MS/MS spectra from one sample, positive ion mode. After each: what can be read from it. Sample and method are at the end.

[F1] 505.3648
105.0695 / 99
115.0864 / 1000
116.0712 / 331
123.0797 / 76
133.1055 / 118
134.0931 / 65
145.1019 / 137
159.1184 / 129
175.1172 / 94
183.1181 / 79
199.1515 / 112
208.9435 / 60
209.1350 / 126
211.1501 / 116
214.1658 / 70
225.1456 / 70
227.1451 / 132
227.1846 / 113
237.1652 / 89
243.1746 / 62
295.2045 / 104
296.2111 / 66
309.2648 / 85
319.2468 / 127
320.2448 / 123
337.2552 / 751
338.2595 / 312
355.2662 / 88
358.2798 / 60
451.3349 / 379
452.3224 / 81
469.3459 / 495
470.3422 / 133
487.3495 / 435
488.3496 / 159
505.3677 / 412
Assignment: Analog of Ornithine-DCA (CC(CCC(=O)NC(CCCN)C(=O)O)C1CCC2C3CCC4CC(O)CCC4(C)C3CC(O)C12C); mass difference -2.0157, -H2. That gives C29H48N2O5 ([M+H]+). Reads as two fewer hydrogens (one more ring or double bond). The scaffold is a hypothesis. RT 4.2 min.
Annotated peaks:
105.0695: C8H9+
115.0864: C5H11N2O+
116.0712: C5H10NO2+
123.0797: C8H11O+
145.1019: C11H13+
159.1184: C12H15+
183.1181: C14H15+
199.1515: C15H19+
209.1350: C16H17+
211.1501: C16H19+
227.1451: C16H19O+
237.1652: C18H21+
295.2045: C16H27N2O3+
319.2468: C17H35O5+
320.2448: C16H34NO5+
451.3349: C29H43N2O2+ (loss of 3 H2O)
469.3459: C29H45N2O3+ (loss of 2 H2O)
505.3677: C29H49N2O5+ (precursor)

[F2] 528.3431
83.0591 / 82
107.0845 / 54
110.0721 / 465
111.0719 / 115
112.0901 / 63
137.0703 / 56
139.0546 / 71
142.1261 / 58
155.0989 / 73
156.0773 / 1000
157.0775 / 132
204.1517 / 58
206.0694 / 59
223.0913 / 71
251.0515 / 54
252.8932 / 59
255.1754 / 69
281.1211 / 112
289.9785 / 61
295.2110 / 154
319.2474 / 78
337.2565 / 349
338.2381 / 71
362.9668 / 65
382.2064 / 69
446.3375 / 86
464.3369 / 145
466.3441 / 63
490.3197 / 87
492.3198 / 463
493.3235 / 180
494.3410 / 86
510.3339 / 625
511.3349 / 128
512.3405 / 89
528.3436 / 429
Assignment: The ion is C30H46N3O5+. Likely class: Steroids and steroid derivatives. Estimated probability 0.98. RT 4.0 min.
Structure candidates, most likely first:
His-CA, CC(CCC(=O)NC(Cc1cnc[nH]1)C(=O)O)C1CCC2C3C(O)CC4CC(O)CCC4(C)C3CC(O)C12C as [M+H-H2O]+ (0.20)
CC(CCC(=O)NC(Cc1cnc[nH]1)C(=O)O)C1CCC2C3C(O)CC4CC(=O)CCC4(C)C3CCC12C as [M+H]+ (in silico) (0.04)
CC(CCC(=O)NC(Cc1c[nH]cn1)C(=O)O)C1CCC2C3CCC4CC(=O)CCC4(C)C3CC(O)C12C as [M+H]+ (in silico) (0.04)
something else (0.72)
Annotated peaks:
83.0591: C4H7N2+
107.0845: C8H11+
110.0721: C5H8N3+
137.0703: C7H9N2O+
139.0546: C11H7+
156.0773: C6H10N3O2+
157.0775: C10H9N2+
204.1517: C12H18N3+
255.1754: C18H23O+
337.2565: C24H33O+
382.2064: C23H28NO4+
446.3375: C26H44N3O3+ (loss of C4H2O2)
466.3441: C29H44N3O2+ (loss of CH2O3)
492.3198: C30H42N3O3+ (loss of 2 H2O)
510.3339: C30H44N3O4+ (loss of H2O)
528.3436: C30H46N3O5+ (precursor)

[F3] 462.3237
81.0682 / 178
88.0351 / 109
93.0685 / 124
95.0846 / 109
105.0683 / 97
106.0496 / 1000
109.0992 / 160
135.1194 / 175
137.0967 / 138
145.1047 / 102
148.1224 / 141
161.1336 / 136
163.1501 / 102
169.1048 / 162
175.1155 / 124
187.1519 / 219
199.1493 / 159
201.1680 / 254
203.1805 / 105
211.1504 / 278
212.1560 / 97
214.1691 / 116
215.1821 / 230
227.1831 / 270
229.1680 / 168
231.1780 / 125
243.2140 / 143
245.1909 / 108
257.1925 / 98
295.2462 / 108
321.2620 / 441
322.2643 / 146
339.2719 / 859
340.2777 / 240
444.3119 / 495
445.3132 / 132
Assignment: The ion is C27H44NO5+. Likely class: Steroids and steroid derivatives. Estimated probability 1.00. RT 5.1 min.
Annotated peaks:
95.0846: C7H11+
106.0496: C3H8NO3+
135.1194: C10H15+
137.0967: C9H13O+
161.1336: C12H17+
163.1501: C12H19+
199.1493: C15H19+
203.1805: C15H23+
211.1504: C16H19+
215.1821: C16H23+
227.1831: C17H23+
231.1780: C16H23O+
243.2140: C18H27+
245.1909: C17H25O+
257.1925: C18H25O+
295.2462: C22H31+
339.2719: C24H35O+
444.3119: C27H42NO4+ (loss of H2O)

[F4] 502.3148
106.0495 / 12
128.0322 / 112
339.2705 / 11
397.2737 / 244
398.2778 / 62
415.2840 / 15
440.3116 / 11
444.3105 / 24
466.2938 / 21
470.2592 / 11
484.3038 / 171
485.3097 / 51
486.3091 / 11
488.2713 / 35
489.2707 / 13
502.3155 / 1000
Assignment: Ser-DCA, C27H45NO6, [M+Na]+, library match (level 2). SMILES CC(CCC(=O)NC(CO)C(=O)O)C1CCC2C3CCC4CC(O)CCC4(C)C3CC(O)C12C. RT 5.1 min.
Annotated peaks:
106.0495: C3H8NO3+
128.0322: C3H7NNaO3+
484.3038: C27H43NNaO5+ (loss of H2O)
502.3155: C27H45NNaO6+ (precursor)

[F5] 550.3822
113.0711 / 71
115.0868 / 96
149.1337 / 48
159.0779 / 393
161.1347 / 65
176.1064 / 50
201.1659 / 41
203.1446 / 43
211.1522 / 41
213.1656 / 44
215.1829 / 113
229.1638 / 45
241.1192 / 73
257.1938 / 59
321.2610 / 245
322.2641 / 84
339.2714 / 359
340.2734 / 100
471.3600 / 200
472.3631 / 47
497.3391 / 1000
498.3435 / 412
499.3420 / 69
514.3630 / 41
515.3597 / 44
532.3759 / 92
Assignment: Level 2: Citrulline-DCA | C30H51N3O6 | [M+H]+ | CC(CCC(=O)NC(CCCNC(N)=O)C(=O)O)C1CCC2C3CCC4CC(O)CCC4(C)C3CC(O)C12C. RT 4.9 min.
Annotated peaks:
113.0711: C5H9N2O+
115.0868: C5H11N2O+
149.1337: C11H17+
159.0779: C6H11N2O3+ (*C(CCCNC(N)=O)C(=O)O)
161.1347: C12H17+
176.1064: C11H14NO+
201.1659: C15H21+
213.1656: C16H21+
215.1829: C16H23+
241.1192: C11H17N2O4+
257.1938: C18H25O+
339.2714: C24H35O+
471.3600: C29H47N2O3+ (loss of CH5NO3)
497.3391: C30H45N2O4+ (loss of 2 H2O + NH3)
514.3630: C30H48N3O4+ (loss of 2 H2O)
532.3759: C30H50N3O5+ (loss of H2O)

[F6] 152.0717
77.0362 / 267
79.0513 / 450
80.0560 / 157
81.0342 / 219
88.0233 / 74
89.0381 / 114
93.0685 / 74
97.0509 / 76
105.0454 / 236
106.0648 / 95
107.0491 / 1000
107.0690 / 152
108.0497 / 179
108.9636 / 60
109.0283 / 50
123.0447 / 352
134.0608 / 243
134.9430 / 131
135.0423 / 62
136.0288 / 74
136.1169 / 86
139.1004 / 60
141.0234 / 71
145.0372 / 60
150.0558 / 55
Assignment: The ion is C8H10NO2+. Estimated probability 1.00. RT 2.8 min.
Structure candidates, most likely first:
Norepinephrine, NCC(O)c1ccc(O)c(O)c1 as [M+H-H2O]+ (0.30)
4-(2-iminoethyl)benzene-1,2-diol, N=CCc1ccc(O)c(O)c1 as [M+H]+ (0.05)
something else (0.65)
Annotated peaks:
81.0342: C5H5O+ (loss of C3H5NO)
89.0381: C7H5+ (loss of CH5NO2)
106.0648: C7H8N+ (loss of CH2O2)
107.0491: C7H7O+ (loss of CH3NO)
109.0283: C6H5O2+ (loss of C2H5N)
123.0447: C7H7O2+ (loss of CH3N)
134.0608: C8H8NO+ (loss of H2O)

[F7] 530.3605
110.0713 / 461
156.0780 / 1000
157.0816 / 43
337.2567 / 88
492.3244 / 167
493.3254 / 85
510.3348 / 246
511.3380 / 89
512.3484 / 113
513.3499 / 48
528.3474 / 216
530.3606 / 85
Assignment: The ion is C30H48N3O5+. Likely class: Steroids and steroid derivatives. Estimated probability 1.00. RT 4.2 min.
Annotated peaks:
110.0713: C5H8N3+
156.0780: C6H10N3O2+
337.2567: C24H33O+
512.3484: C30H46N3O4+ (loss of H2O)
530.3606: C30H48N3O5+ (precursor)

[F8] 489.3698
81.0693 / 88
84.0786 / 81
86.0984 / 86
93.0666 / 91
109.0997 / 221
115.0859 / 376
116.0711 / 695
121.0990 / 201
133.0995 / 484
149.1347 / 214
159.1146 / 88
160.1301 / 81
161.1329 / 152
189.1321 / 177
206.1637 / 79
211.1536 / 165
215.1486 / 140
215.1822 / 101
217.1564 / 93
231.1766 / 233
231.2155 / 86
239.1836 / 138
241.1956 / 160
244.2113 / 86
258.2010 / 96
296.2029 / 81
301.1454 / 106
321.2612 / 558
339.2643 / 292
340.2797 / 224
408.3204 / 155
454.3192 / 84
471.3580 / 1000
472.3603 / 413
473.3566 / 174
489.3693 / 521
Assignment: The ion is C29H49N2O4+. Likely class: Steroids and steroid derivatives. Estimated probability 0.99. RT 4.4 min.
Annotated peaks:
81.0693: C6H9+
86.0984: C5H12N+
93.0666: C2H9N2O2+
115.0859: C5H11N2O+
116.0711: C5H10NO2+
121.0990: C4H13N2O2+
133.0995: C5H13N2O2+
149.1347: C11H17+
159.1146: C7H15N2O2+
161.1329: C12H17+
215.1822: C16H23+
217.1564: C10H21N2O3+
231.1766: C16H23O+
239.1836: C18H23+
241.1956: C18H25+
339.2643: C19H35N2O3+
471.3580: C29H47N2O3+ (loss of H2O)
489.3693: C29H49N2O4+ (precursor)

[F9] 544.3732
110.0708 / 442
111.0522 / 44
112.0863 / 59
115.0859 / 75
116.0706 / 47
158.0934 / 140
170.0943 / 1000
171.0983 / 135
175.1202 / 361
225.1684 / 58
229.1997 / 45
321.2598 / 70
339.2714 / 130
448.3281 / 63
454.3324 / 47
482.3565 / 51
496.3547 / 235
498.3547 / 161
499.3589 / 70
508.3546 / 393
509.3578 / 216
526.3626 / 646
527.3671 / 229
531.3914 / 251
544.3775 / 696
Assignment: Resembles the [M+H]+ spectrum of His-CDCA (CC(CCC(=O)NC(Cc1c[nH]cn1)C(=O)O)C1CCC2C3C(O)CC4CC(O)CCC4(C)C3CCC12C, m/z 530.3588); the precursor differs by +CH2. Formula C31H49N3O5, [M+H]+. The formula is firmer than the structure. RT 4.6 min.
Annotated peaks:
110.0708: C5H8N3+
112.0863: C5H10N3+
170.0943: C7H12N3O2+
321.2598: C24H33+
339.2714: C24H35O+
508.3546: C31H46N3O3+ (loss of 2 H2O)
526.3626: C31H48N3O4+ (loss of H2O)
544.3775: C31H50N3O5+ (precursor)

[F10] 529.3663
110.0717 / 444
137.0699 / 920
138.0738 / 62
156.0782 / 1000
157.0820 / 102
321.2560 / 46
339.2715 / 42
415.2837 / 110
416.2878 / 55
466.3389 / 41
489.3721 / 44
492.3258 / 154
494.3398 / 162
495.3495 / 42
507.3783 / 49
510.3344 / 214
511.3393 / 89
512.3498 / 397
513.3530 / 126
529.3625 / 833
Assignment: Ion C29H50N2NaO5+, likely [M+Na]+ of C29H50N2O5; structure open. Likely class: Steroids and steroid derivatives. Estimated probability 0.75. RT 4.3 min.
Annotated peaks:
156.0782: C9H11NNa+
529.3625: C29H50N2NaO5+ (precursor)

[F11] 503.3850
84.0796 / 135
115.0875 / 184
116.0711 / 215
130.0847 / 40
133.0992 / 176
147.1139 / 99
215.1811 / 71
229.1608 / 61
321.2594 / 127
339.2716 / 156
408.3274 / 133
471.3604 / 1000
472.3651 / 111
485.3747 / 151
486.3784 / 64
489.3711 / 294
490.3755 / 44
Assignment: The ion is C30H51N2O4+. Likely class: Steroids and steroid derivatives. Estimated probability 0.97. RT 4.5 min.
Annotated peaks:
84.0796: C5H10N+
115.0875: C5H11N2O+
116.0711: C5H10NO2+
133.0992: C5H13N2O2+
147.1139: C6H15N2O2+
215.1811: C16H23+
229.1608: C16H21O+
339.2716: C24H35O+
408.3274: C28H42NO+ (loss of C2H9NO3)
471.3604: C29H47N2O3+ (loss of CH4O)
485.3747: C30H49N2O3+ (loss of H2O)
489.3711: C29H49N2O4+ (loss of CH2)

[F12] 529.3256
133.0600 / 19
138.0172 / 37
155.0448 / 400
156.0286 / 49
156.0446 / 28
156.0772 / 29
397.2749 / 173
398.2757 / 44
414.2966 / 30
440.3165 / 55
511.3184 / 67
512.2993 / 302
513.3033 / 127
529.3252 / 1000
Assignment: [M+Na]+ of C28H46N2O6: Asn-UDCA, CC(CCC(=O)NC(CC(N)=O)C(=O)O)C1CCC2C3C(O)CC4CC(O)CCC4(C)C3CCC12C, or an isomer much like it. Likely class: Steroids and steroid derivatives. Estimated probability 0.90. RT 4.9 min.
Structure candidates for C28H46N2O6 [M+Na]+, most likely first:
Asn-UDCA, CC(CCC(=O)NC(CC(N)=O)C(=O)O)C1CCC2C3C(O)CC4CC(O)CCC4(C)C3CCC12C (0.21)
something else (0.79)
Annotated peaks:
133.0600: C4H9N2O3+
138.0172: C4H5NNaO3+
511.3184: C28H44N2NaO5+ (loss of H2O)
512.2993: C28H43NNaO6+ (loss of NH3)
529.3252: C28H46N2NaO6+ (precursor)

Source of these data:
Instrument: maXis
Method: maXis Q-ToF LC-MS/MS
Material: synthetic conjugated bile acid mixture (bile acids CA, CDCA, DCA, HDCA, UDCA, muricholic acids with amino acids)
Run type: standard
Data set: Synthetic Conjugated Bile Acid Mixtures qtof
Tags: bile acids, synthesis, standards
